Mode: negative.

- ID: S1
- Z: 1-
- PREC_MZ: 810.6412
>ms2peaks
89.023,1 = C3H5O3-
630.577,4
648.597,2 = C41H78NO4-
808.067,1
810.651,100 = precursor
C47H88NO9-; most likely C47H89NO9 as [M-H]-. No structure assigned. (p = 0.98). Observed at 1.7 min. Collision energy 30.

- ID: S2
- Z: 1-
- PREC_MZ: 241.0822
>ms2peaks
42.000,100 = CNO-
59.017,11
61.991,18
99.009,14 = C4H3O3-
125.037,64
Composition C10H13N2O5-; not identified further. (p = 1.00). Observed at 1.7 min. Collision energy 30.

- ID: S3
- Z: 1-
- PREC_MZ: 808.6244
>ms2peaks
179.052,1
628.546,1 = C44H70NO-
628.569,5 = C41H74NO3-
646.573,2
751.530,1
756.583,1 = C46H78NO7- loss of CH8O2
808.628,100 = precursor
C47H86NO9-; most likely C47H87NO9 as [M-H]-. No structure assigned. (p = 0.96). Observed at 1.7 min. Collision energy 30.

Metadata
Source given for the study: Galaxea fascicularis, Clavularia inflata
Acquired on: ABI Sciex 6600 TripleTOF
Sample metadata: material: whole coral holobiont; method: HILIC, negative mode; treatment: control (27 °C); time: 72 h; chromatography: HILIC; ACQUITY UPLC BEH Amide (100 x 2.1mm,1.7um)
Data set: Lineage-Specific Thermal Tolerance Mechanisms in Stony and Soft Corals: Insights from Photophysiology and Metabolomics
